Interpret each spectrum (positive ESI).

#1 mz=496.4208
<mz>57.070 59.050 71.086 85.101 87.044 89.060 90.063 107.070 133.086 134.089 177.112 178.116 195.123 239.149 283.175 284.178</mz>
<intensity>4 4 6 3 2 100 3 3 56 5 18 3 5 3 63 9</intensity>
<ann>"C4H9+" "" "C5H11+" "" "" "" "" "" "" "" "" "" "C8H19O5+" "" "C12H27O7+" ""</ann>
Interpretation: C26H58NO7+; most likely C26H54O7 as [M+NH4]+. No structure assigned. Class: Organooxygen compounds. RT = 394 s.
Candidates for C26H54O7 [M+NH4]+, with the chance of each: 3,6,9,12,15,18-Hexaoxadotriacontan-1-ol, CCCCCCCCCCCCCCOCCOCCOCCOCCOCCOCCO: 0.30 | CCCCCCCCCCCCC(C)OCCOCCOCCOCCOCCOCCO (in silico): 0.07 | other: 0.63

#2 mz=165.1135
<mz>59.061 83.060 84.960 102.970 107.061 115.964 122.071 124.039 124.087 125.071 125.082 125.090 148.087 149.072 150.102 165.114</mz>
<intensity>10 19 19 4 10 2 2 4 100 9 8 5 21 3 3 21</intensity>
<ann>"C2H7N2+" "C4H7N2+" "" "" "C6H7N2+" "" "" "" "C6H10N3+" "" "C5H9N4+" "" "C8H10N3+" "" "" "C8H13N4+ (precursor)"</ann>
Interpretation: The ion is C8H13N4+. RT = 395 s

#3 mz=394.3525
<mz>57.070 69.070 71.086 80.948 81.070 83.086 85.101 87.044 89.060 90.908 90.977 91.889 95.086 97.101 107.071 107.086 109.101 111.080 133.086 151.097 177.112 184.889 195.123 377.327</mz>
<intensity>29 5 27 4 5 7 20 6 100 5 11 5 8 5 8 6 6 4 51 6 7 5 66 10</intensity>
<ann>"C4H9+" "C5H9+" "C5H11+" "" "C6H9+" "C6H11+" "C6H13+" "C4H7O2+" "" "" "" "" "C7H11+" "C7H13+" "C4H11O3+" "C8H11+" "C8H13+" "C7H11O+" "" "C6H15O4+" "" "" "C8H19O5+" "C21H45O5+"</ann>
Interpretation: C21H48NO5+; most likely C21H44O5 as [M+NH4]+. No structure assigned. Class: Organooxygen compounds. RT = 400 s.
Candidates for C21H44O5 [M+NH4]+, with the chance of each: 2-[2-[2-(2-tridecoxyethoxy)ethoxy]ethoxy]ethanol, CCCCCCCCCCCCCOCCOCCOCCOCCO: 0.30 | 2-[2-[2-[2-(11-methyldodecoxy)ethoxy]ethoxy]ethoxy]ethanol, CC(C)CCCCCCCCCCOCCOCCOCCOCCO: 0.05 | other: 0.65

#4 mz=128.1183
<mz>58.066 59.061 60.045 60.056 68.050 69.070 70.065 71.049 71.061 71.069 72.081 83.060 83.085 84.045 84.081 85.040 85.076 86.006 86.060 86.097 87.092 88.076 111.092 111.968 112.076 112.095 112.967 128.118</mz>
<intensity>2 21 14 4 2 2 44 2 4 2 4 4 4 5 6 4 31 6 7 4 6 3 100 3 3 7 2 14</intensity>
<ann>"" "C2H7N2+" "" "" "" "" "C4H8N+" "" "" "" "" "C4H7N2+" "" "" "C5H10N+" "" "C4H9N2+" "" "" "" "C4H11N2+" "" "C6H11N2+" "" "" "" "" "C6H14N3+ (precursor)"</ann>
Interpretation: The ion is C6H14N3+. RT = 402 s.
Candidates for C6H13N3 [M+H]+, with the chance of each: 2-(2-methyl-4,5-dihydroimidazol-1-yl)ethanamine, CC1=NCCN1CCN: 0.10 | other: 0.90

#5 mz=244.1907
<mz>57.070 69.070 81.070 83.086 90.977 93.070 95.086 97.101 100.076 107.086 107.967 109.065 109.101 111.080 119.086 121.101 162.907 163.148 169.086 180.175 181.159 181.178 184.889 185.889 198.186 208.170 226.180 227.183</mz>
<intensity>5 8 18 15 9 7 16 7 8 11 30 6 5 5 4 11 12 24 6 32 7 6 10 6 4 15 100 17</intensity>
<ann>"C4H9+" "C5H9+" "C6H9+" "C6H11+" "" "C7H9+" "C7H11+" "C7H13+" "C5H10NO+" "C8H11+" "" "C7H9O+" "C8H13+" "C7H11O+" "C9H11+" "C9H13+" "" "C12H19+" "" "C12H22N+" "C12H21O+" "" "" "" "" "C13H22NO+" "C13H24NO2+" ""</ann>
Interpretation: C13H26NO3+; most likely C13H25NO3 as [M+H]+. No structure assigned. Class: Fatty Acyls. RT = 406 s.
Candidates for C13H25NO3 [M+H]+, with the chance of each: 13-amino-13-oxotridecanoic acid, NC(=O)CCCCCCCCCCCC(=O)O (in silico): 0.21 | other: 0.79

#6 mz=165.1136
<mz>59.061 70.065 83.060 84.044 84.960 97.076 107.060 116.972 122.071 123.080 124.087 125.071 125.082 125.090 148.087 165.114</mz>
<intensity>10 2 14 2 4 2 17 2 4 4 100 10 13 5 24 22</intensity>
<ann>"C2H7N2+" "" "C4H7N2+" "" "" "" "C6H7N2+" "" "" "" "C6H10N3+" "" "C5H9N4+" "" "C8H10N3+" "C8H13N4+ (precursor)"</ann>
Interpretation: The ion is C8H13N4+. RT = 406 s

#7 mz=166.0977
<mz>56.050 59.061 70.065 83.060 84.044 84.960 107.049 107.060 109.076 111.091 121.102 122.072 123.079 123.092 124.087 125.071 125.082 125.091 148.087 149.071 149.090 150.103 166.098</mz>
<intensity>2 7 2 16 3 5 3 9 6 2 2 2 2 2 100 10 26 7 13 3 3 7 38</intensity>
<ann>"" "C2H7N2+" "" "C4H7N2+" "" "" "" "C6H7N2+" "C6H9N2+" "" "" "" "" "" "C6H10N3+" "C6H9N2O+" "" "" "C8H10N3+" "" "" "" "C8H12N3O+ (precursor)"</ann>
Interpretation: C8H12N3O+; most likely C8H11N3O as [M+H]+. No structure assigned. RT = 410 s.
Candidates for C8H11N3O [M+H]+, with the chance of each: N-(2,5-dimethylpyrimidin-4-yl)acetamide, CC(=O)Nc1nc(C)ncc1C (in silico): 0.09 | CC(=O)Nc1cnc(C)nc1C (in silico): 0.04 | CC(=O)Nc1nc(C)cnc1C (in silico): 0.04 | other: 0.83

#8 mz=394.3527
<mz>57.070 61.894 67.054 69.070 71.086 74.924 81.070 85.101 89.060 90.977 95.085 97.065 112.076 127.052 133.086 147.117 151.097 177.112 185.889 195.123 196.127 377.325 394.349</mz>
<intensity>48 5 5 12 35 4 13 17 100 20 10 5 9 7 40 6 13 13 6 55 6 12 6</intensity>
<ann>"C4H9+" "" "C5H7+" "C5H9+" "C5H11+" "" "C6H9+" "C6H13+" "" "" "C7H11+" "C6H9O+" "" "" "" "C11H15+" "C6H15O4+" "" "" "C8H19O5+" "" "" "C21H48NO5+ (precursor)"</ann>
Interpretation: C21H48NO5+; most likely C21H44O5 as [M+NH4]+. No structure assigned. Class: Organooxygen compounds. RT = 411 s.
Candidates for C21H44O5 [M+NH4]+, with the chance of each: 2-[2-[2-(2-tridecoxyethoxy)ethoxy]ethoxy]ethanol, CCCCCCCCCCCCCOCCOCCOCCOCCO: 0.30 | 2-[2-[2-[2-(11-methyldodecoxy)ethoxy]ethoxy]ethoxy]ethanol, CC(C)CCCCCCCCCCOCCOCCOCCOCCO: 0.05 | other: 0.65

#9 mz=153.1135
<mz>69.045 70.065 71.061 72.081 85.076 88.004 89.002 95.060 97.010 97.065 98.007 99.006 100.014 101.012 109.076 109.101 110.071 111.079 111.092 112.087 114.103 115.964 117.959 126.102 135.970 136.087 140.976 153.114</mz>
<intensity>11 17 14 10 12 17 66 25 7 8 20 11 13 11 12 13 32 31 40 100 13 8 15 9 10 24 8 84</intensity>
<ann>"C3H5N2+" "C4H8N+" "C3H7N2+" "C4H10N+" "C4H9N2+" "" "" "C5H7N2+" "" "" "" "" "" "" "C6H9N2+" "" "C5H8N3+" "" "C6H11N2+" "C5H10N3+" "C5H12N3+" "" "" "C6H12N3+" "" "C7H10N3+" "" "C7H13N4+ (precursor)"</ann>
Interpretation: The ion is C7H13N4+. RT = 412 s

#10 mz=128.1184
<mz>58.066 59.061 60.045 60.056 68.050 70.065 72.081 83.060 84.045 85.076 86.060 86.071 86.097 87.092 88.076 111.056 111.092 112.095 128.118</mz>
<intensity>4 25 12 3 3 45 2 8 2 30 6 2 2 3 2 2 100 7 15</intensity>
<ann>"" "C2H7N2+" "" "" "" "C4H8N+" "" "C4H7N2+" "" "C4H9N2+" "" "" "" "" "" "" "C6H11N2+" "" "C6H14N3+ (precursor)"</ann>
Interpretation: The ion is C6H14N3+. RT = 415 s.
Candidates for C6H13N3 [M+H]+, with the chance of each: 2-(2-methyl-4,5-dihydroimidazol-1-yl)ethanamine, CC1=NCCN1CCN: 0.10 | other: 0.90

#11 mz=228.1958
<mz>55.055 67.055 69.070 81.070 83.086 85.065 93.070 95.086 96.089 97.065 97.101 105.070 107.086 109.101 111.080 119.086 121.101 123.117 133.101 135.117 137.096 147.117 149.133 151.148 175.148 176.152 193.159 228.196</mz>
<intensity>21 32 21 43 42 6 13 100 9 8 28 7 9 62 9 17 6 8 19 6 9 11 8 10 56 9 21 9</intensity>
<ann>"C4H7+" "C5H7+" "C5H9+" "C6H9+" "C6H11+" "C5H9O+" "C7H9+" "C7H11+" "" "C6H9O+" "C7H13+" "C8H9+" "C8H11+" "C8H13+" "C7H11O+" "C9H11+" "C9H13+" "C9H15+" "C10H13+" "C10H15+" "" "C11H15+" "C11H17+" "C11H19+" "C13H19+" "" "C13H21O+" "C13H26NO2+ (precursor)"</ann>
Interpretation: The ion is C13H26NO2+. Class: Fatty Acyls. RT = 416 s

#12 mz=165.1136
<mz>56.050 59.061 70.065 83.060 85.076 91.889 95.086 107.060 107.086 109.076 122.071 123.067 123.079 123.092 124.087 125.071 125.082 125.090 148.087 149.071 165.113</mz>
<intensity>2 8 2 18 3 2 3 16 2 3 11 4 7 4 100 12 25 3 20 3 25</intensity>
<ann>"" "C2H7N2+" "" "C4H7N2+" "" "" "" "C6H7N2+" "" "" "C6H8N3+" "C5H7N4+" "" "" "C6H10N3+" "" "C5H9N4+" "" "C8H10N3+" "" "C8H13N4+ (precursor)"</ann>
Interpretation: The ion is C8H13N4+. RT = 417 s

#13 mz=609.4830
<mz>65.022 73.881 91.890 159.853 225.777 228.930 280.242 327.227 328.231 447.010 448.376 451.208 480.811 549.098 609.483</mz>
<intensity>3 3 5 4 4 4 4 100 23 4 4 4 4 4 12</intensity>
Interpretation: No confident match or formula. RT = 418 s

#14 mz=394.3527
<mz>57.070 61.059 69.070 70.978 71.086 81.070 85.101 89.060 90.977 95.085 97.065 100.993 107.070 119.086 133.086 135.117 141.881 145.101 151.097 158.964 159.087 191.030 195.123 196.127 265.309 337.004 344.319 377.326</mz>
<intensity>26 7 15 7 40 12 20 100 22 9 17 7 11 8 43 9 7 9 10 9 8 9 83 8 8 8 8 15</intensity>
<ann>"C4H9+" "" "C5H9+" "" "C5H11+" "C6H9+" "C6H13+" "" "" "C7H11+" "C6H9O+" "" "C4H11O3+" "C9H11+" "" "C10H15+" "" "C11H13+" "C6H15O4+" "" "" "" "C8H19O5+" "" "" "" "" "C21H45O5+"</ann>
Interpretation: C21H48NO5+; most likely C21H44O5 as [M+NH4]+. No structure assigned. Class: Organooxygen compounds. RT = 422 s.
Candidates for C21H44O5 [M+NH4]+, with the chance of each: 2-[2-[2-(2-tridecoxyethoxy)ethoxy]ethoxy]ethanol, CCCCCCCCCCCCCOCCOCCOCCOCCO: 0.30 | 2-[2-[2-[2-(11-methyldodecoxy)ethoxy]ethoxy]ethoxy]ethanol, CC(C)CCCCCCCCCCOCCOCCOCCOCCO: 0.05 | other: 0.65

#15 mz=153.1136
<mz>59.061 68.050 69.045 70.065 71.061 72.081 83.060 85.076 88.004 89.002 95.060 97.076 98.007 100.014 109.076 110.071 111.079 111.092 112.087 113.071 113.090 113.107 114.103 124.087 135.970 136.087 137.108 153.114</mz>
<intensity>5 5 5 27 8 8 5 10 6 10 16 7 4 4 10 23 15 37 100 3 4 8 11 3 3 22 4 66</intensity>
<ann>"C2H7N2+" "C4H6N+" "C3H5N2+" "C4H8N+" "C3H7N2+" "C4H10N+" "C4H7N2+" "C4H9N2+" "" "" "C5H7N2+" "C5H9N2+" "" "" "C6H9N2+" "C5H8N3+" "" "C6H11N2+" "C5H10N3+" "" "" "C6H13N2+" "C5H12N3+" "" "" "C7H10N3+" "" "C7H13N4+ (precursor)"</ann>
Interpretation: The ion is C7H13N4+. RT = 423 s

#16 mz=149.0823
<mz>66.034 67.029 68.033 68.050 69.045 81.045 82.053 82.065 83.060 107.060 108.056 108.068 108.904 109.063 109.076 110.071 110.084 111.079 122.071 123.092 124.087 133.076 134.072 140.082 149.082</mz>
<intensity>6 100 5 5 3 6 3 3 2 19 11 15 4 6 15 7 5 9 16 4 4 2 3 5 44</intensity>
<ann>"C4H4N+" "C3H3N2+" "" "C4H6N+" "" "C4H5N2+" "" "" "" "C6H7N2+" "C5H6N3+" "C6H8N2+•" "" "" "C6H9N2+" "C5H8N3+" "" "" "C6H8N3+" "" "" "" "" "" "C7H9N4+ (precursor)"</ann>
Interpretation: The ion is C7H9N4+. RT = 424 s

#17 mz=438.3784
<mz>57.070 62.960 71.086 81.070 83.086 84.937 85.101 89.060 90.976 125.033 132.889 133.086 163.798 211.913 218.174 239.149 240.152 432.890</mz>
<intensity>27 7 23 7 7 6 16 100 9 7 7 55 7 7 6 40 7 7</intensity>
<ann>"C4H9+" "" "C5H11+" "C6H9+" "C6H11+" "" "C6H13+" "" "" "" "" "" "" "" "" "C10H23O6+" "" ""</ann>
Interpretation: C23H52NO6+; most likely C23H48O6 as [M+NH4]+. No structure assigned. RT = 425 s.
Candidates for C23H48O6 [M+NH4]+, with the chance of each: 2-[2-[2-[2-(2-tridecoxyethoxy)ethoxy]ethoxy]ethoxy]ethanol, CCCCCCCCCCCCCOCCOCCOCCOCCOCCO: 0.30 | other: 0.70

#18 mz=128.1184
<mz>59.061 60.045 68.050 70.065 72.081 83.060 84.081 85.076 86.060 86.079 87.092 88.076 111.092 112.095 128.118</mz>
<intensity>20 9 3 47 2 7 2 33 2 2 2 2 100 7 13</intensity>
<ann>"C2H7N2+" "" "" "C4H8N+" "" "C4H7N2+" "" "C4H9N2+" "" "" "" "" "C6H11N2+" "" "C6H14N3+ (precursor)"</ann>
Interpretation: The ion is C6H14N3+. RT = 425 s.
Candidates for C6H13N3 [M+H]+, with the chance of each: 2-(2-methyl-4,5-dihydroimidazol-1-yl)ethanamine, CC1=NCCN1CCN: 0.10 | other: 0.90

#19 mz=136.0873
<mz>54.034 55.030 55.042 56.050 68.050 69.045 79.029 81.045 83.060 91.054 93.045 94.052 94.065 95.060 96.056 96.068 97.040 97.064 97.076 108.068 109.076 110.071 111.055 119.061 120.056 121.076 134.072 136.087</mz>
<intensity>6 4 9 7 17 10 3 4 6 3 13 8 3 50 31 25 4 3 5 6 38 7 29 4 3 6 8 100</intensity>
<ann>"C3H4N+" "C2H3N2+" "" "C3H6N+" "C4H6N+" "C3H5N2+" "C4H3N2+" "C4H5N2+" "C4H7N2+" "" "C5H5N2+" "C5H6N2+•" "C6H8N+" "C5H7N2+" "C4H6N3+" "" "" "" "C5H9N2+" "C6H8N2+•" "C6H9N2+" "C5H8N3+" "" "C7H7N2+" "C6H6N3+" "" "" "C7H10N3+ (precursor)"</ann>
Interpretation: The ion is C7H10N3+. RT = 426 s

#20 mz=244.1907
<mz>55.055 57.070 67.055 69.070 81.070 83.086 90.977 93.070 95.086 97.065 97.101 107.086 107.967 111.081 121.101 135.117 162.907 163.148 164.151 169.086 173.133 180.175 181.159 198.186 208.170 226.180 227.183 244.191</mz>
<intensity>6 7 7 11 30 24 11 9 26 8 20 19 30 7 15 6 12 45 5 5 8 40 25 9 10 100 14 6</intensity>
<ann>"C4H7+" "C4H9+" "C5H7+" "C5H9+" "C6H9+" "C6H11+" "" "C7H9+" "C7H11+" "C6H9O+" "C7H13+" "C8H11+" "" "C7H11O+" "C9H13+" "C10H15+" "" "C12H19+" "" "" "C13H17+" "C12H22N+" "C12H21O+" "C12H24NO+" "C13H22NO+" "C13H24NO2+" "" "C13H26NO3+ (precursor)"</ann>
Interpretation: C13H26NO3+; most likely C13H25NO3 as [M+H]+. No structure assigned. Class: Fatty Acyls. RT = 428 s.
Candidates for C13H25NO3 [M+H]+, with the chance of each: 13-amino-13-oxotridecanoic acid, NC(=O)CCCCCCCCCCCC(=O)O (in silico): 0.21 | other: 0.79

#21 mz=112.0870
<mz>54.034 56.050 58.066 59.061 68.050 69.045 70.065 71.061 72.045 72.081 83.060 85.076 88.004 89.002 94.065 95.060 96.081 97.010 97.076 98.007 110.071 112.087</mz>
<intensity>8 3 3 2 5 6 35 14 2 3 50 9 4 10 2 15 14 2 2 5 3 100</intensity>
<ann>"C3H4N+" "C3H6N+" "C3H8N+" "C2H7N2+" "C4H6N+" "C3H5N2+" "C4H8N+" "C3H7N2+" "" "C4H10N+" "C4H7N2+" "C4H9N2+" "" "" "" "C5H7N2+" "" "" "" "" "" "C5H10N3+ (precursor)"</ann>
Interpretation: The ion is C5H10N3+. RT = 428 s

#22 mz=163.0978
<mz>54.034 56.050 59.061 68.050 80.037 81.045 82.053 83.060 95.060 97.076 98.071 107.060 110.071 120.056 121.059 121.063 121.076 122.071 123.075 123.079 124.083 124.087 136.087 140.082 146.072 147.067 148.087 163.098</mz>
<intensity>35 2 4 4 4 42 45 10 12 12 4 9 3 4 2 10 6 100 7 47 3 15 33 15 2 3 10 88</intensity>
<ann>"C3H4N+" "" "" "" "" "C4H5N2+" "" "C4H7N2+" "C5H7N2+" "C5H9N2+" "" "C6H7N2+" "" "C6H6N3+" "" "C6H7N3+•" "C7H9N2+" "C6H8N3+" "" "C6H9N3+•" "" "C6H10N3+" "C7H10N3+" "" "" "" "" "C8H11N4+ (precursor)"</ann>
Interpretation: The ion is C8H11N4+. RT = 430 s

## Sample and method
Organism or sample type: Homo sapiens
Instrument: Q Exactive
This injection: clinical group: schizophrenia; method: positive mode, Q Exactive; material: stool
Dataset: Schizophrenia and aging study
Accession: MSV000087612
